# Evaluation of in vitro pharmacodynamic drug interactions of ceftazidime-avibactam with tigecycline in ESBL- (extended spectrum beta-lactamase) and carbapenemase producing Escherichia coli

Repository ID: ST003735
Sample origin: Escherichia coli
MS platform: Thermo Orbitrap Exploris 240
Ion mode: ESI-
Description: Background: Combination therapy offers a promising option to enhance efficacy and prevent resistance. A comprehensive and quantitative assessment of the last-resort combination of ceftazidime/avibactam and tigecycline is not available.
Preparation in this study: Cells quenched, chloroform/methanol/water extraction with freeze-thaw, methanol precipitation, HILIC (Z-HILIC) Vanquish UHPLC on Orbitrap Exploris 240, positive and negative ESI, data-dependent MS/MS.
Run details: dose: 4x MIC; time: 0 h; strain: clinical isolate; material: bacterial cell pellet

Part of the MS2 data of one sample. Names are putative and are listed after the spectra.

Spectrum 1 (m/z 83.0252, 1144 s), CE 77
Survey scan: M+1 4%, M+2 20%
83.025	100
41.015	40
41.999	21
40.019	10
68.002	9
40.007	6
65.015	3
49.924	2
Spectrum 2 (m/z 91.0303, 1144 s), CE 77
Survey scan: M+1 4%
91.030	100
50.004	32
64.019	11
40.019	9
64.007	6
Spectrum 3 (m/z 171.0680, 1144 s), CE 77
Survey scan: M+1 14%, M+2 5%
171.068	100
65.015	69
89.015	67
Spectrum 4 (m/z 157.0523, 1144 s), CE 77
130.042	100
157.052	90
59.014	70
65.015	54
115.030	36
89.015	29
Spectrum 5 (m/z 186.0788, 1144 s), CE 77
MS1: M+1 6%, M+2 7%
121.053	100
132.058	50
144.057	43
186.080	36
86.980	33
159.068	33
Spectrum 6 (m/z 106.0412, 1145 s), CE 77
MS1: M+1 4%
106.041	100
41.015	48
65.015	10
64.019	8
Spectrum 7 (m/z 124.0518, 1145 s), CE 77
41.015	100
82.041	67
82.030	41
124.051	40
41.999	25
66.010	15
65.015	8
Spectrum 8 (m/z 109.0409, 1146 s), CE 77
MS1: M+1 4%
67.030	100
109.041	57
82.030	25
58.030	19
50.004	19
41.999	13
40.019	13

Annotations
1 (83.0252): Ion formula C3H3N2O-; adduct and structure open.
Peaks:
- m/z 40.019 C2H2N- (HNCO lost)
- m/z 41.999 CNO- (C2H3N lost)
- m/z 65.015 C3HN2- (H2O lost)
- m/z 68.002 C2N2O-•
- m/z 83.025 precursor
2 (91.0303): Ion formula C5H3N2-; adduct and structure open.
Peaks:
- m/z 50.004 C3N- (C2H3N lost)
- m/z 64.007 C3N2-•
- m/z 64.019 C4H2N- (HCN lost)
- m/z 91.030 precursor
3 (171.0680): Ion C9H7N4-, likely [M-H]- of C9H8N4; structure open.
Peaks:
- m/z 65.015 C3HN2- (C6H6N2 lost)
- m/z 171.068 precursor
4 (157.0523): Ion C8H5N4-, likely [M-H]- of C8H6N4; structure open. Confidence 0.93.
Chance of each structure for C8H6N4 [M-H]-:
- 0.03 [3-(cyanoamino)phenyl]cyanamide, N#CNc1cccc(NC#N)c1
- 0.03 [2-(cyanoamino)phenyl]cyanamide, N#CNc1ccccc1NC#N
- 0.03 quinoxaline-2,3-diimine, N=C1N=c2ccccc2=NC1=N
- 0.03 [4-(cyanoamino)phenyl]cyanamide, N#CNc1ccc(NC#N)cc1
- 0.88 other
Peaks:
- m/z 65.015 C3HN2- (C5H4N2 lost)
- m/z 130.042 C7H4N3- (HCN lost)
- m/z 157.052 precursor
5 (186.0788): Ion C9H8N5-, likely [M-H]- of C9H9N5; structure open.
Peaks:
- m/z 121.053 C5H5N4- (C4H3N lost)
- m/z 144.057 C8H6N3- (CH2N2 lost)
- m/z 159.068 C8H7N4- (HCN lost)
- m/z 186.080 precursor
6 (106.0412): Ion C5H4N3-, likely [M-H]- of C5H5N3; structure open.
Chance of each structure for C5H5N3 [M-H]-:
- 0.10 5-ethynyl-1H-imidazol-2-amine, C#Cc1cnc(N)[nH]1
- 0.04 CC(CC#N)=NC#N (in silico)
- 0.86 other
Peaks:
- m/z 64.019 C4H2N- (CH2N2 lost)
- m/z 65.015 C3HN2- (C2H3N lost)
- m/z 106.041 precursor
7 (124.0518): Ion formula C5H6N3O-; adduct and structure open. Confidence 1.00.
Peaks:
- m/z 41.999 CNO- (C4H6N2 lost)
- m/z 65.015 C3HN2- (C2H5NO lost)
- m/z 82.030 C4H4NO- (CH2N2 lost)
- m/z 82.041 C3H4N3- (C2H2O lost)
- m/z 124.051 precursor
8 (109.0409): Ion C5H5N2O-, likely [M-H]- of C5H6N2O; structure open. Confidence 0.99.
Chance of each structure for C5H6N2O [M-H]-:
- 0.31 N-[(Z)-2-cyanoethenyl]acetamide, CC(=O)NC=CC#N
- 0.12 N-(1-cyanoethenyl)acetamide, C=C(C#N)NC(C)=O
- 0.04 1-Acetylimidazole, CC(=O)n1ccnc1
- 0.53 other
Peaks:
- m/z 40.019 C2H2N- (C3H3NO lost)
- m/z 41.999 CNO- (C4H5N lost)
- m/z 50.004 C3N- (C2H5NO lost)
- m/z 67.030 C3H3N2- (C2H2O lost)
- m/z 82.030 C4H4NO- (HCN lost)
- m/z 109.041 precursor
